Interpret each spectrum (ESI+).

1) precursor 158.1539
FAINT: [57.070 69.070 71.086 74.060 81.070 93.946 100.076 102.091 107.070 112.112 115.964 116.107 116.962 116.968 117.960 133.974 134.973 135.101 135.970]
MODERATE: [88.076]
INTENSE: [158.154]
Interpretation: Likely formula C9H19NO ([M+H]+, ion C9H20NO+). RT = 817 s.
Ranked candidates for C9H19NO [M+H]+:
- Nonanamide, CCCCCCCCC(N)=O 0.32
- other 0.68

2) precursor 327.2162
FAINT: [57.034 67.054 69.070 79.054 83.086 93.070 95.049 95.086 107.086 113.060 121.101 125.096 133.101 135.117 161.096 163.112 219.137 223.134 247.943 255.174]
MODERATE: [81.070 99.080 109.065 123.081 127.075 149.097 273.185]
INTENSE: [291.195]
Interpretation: Fragments: 291.195 C18H27O3+, 273.185 C18H25O2+, 149.097 C10H13O+, 123.081 C8H11O+, 109.065 C7H9O+, 81.070 C6H9+. Composition C18H31O5+; not identified further. RT = 820 s

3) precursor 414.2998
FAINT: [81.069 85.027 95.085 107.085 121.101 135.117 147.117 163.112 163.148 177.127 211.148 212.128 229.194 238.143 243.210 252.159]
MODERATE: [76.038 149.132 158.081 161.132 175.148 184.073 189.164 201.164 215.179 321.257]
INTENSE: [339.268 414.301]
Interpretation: Composition C26H40NO3+; not identified further. Class: Steroids and steroid derivatives. RT = 829 s

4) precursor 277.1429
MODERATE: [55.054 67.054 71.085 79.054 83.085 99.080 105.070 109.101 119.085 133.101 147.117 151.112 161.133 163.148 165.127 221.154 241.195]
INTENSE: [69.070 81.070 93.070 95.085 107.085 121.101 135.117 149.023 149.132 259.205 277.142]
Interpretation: Composition C16H21O4+; not identified further. RT = 828 s

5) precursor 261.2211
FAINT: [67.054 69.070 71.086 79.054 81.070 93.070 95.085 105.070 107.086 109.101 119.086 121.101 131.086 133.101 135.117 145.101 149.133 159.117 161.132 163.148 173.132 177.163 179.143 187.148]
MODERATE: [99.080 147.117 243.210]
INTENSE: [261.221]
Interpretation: Main product ions: 243.210 C18H27+, 147.117 C11H15+, 99.080 C6H11O+, 95.085 C7H11+. Composition C18H29O+; not identified further. Class: Fatty Acyls. RT = 827 s

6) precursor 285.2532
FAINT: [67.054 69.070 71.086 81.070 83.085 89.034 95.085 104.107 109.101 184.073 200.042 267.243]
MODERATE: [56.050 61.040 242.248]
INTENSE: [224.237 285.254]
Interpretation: Composition C16H33N2O2+; not identified further. RT = 819 s

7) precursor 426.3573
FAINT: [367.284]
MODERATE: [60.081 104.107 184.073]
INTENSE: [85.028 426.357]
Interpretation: [M+H]+ of CAR 18:1, C25H47NO4 (rule-based lipid annotation). RT = 827 s

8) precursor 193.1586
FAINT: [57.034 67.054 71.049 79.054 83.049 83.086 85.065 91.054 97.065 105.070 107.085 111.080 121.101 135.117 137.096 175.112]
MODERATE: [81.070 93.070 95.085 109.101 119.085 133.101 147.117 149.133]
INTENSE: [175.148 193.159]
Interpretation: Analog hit: 12-Hydroxy lauric acid | O=C(O)CCCCCCCCCCCO | [M+H-2H2O]+ | delta +12.0000 | +C. 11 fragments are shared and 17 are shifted. That gives C13H21O+. The link is tentative. RT = 819 s

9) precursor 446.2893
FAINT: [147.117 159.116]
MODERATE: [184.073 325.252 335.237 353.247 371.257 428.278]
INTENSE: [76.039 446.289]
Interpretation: Formula only (level 4): ion C26H40NO5+; adduct uncertain. RT = 820 s

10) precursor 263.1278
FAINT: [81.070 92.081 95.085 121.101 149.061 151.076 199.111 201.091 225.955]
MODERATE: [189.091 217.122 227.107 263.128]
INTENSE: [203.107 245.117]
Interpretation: Assigned ions: 245.117 C15H17O3+, 203.107 C13H15O2+. Likely formula C15H18O4 ([M+H]+, ion C15H19O4+). RT = 822 s.
Ranked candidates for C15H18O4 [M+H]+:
- CC(=CCC1=CC(=O)C(C)=C(C)C1=O)CCC(=O)O 0.09
- Cc1c(O)cc(C=CC2(C)CCC(=O)O2)c(O)c1C 0.08
- other 0.83

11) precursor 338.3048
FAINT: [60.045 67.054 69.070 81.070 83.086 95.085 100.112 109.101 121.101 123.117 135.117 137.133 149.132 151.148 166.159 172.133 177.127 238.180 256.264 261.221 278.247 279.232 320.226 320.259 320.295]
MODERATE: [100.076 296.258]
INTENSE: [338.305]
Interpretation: Main product ions: 296.258 C18H34NO2+, 166.159 C11H20N+, 100.076 C5H10NO+. Tentative composition C21H40NO2+. RT = 827 s

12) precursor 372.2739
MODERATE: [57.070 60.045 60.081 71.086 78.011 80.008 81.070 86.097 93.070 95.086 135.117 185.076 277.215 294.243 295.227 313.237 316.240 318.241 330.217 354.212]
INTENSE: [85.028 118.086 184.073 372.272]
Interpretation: Fragments are those of a acylcarnitine. Mass fits CAR 13:1;O, C20H37NO5, as [M+H]+. RT = 822 s

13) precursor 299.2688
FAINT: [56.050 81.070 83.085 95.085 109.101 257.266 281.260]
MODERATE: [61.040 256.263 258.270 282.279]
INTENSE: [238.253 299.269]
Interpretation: Composition C17H35N2O2+; not identified further. RT = 821 s

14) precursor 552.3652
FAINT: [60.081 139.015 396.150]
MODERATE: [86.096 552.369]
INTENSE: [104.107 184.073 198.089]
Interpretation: Composition C27H55NO8P+; not identified further. Class: Glycerophospholipids. RT = 818 s

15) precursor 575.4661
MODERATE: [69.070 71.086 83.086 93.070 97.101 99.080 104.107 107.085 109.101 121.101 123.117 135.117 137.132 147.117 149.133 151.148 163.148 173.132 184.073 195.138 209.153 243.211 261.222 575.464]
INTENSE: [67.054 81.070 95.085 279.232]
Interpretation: Formula C36H62O5 ([M+H]+), rings plus double bonds: 6. No structure assigned. RT = 814 s

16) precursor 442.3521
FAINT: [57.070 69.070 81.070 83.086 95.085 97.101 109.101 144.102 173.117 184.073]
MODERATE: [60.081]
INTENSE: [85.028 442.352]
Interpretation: Fragments are those of a acylcarnitine. Mass fits CAR 18:1;O, C25H47NO5, as [M+H]+. RT = 817 s

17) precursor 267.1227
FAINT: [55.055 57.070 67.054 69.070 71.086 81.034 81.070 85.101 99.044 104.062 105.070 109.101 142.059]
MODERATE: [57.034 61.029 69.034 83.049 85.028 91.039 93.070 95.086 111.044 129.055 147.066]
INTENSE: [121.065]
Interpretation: Peaks explained: 121.065 C8H9O+, 69.034 C4H5O+, 57.034 C3H5O+. Composition C14H19O5+; not identified further. RT = 830 s.
Ranked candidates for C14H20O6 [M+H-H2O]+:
- Cc1ccc(C2OC(CO)C(O)C(C(O)CO)O2)cc1 0.06
- Cc1ccc(C2OCC(O)C(C(O)C(O)CO)O2)cc1 0.06
- other 0.88

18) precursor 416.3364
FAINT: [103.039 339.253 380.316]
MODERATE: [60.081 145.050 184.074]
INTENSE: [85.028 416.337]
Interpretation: Level 3: CAR 16:0;O | C23H45NO5 | [M+H]+. RT = 819 s

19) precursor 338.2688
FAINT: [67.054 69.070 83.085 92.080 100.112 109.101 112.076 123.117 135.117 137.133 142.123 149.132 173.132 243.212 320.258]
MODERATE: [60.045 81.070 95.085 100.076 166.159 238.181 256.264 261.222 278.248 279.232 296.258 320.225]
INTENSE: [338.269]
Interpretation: Composition C20H36NO3+; not identified further. RT = 828 s

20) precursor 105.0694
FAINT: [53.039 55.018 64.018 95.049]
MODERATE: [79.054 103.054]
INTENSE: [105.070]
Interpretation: Composition C8H9+; not identified further. RT = 829 s

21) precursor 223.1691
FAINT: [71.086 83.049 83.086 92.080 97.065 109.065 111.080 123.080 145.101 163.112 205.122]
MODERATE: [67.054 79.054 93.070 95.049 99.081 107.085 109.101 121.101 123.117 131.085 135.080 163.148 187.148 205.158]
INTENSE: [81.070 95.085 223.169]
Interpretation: Fragment formulas: 205.158 C14H21O+, 109.101 C8H13+, 95.085 C7H11+, 81.070 C6H9+. Composition C14H23O2+; not identified further. RT = 823 s

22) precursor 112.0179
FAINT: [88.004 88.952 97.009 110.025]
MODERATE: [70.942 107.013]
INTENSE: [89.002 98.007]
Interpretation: No confident match or formula. RT = 828 s

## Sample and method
Sample origin: Homo sapiens
Preparation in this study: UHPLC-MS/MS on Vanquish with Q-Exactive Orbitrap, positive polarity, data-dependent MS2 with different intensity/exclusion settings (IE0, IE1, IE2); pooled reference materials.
Sample: method: LC-MS/MS positive, data-dependent MS2 setting IE1; material: serum (reference material SRM 971)
Title: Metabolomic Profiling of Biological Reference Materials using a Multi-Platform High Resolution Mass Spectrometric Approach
Tags: Metabolomics, Biofluid
MassIVE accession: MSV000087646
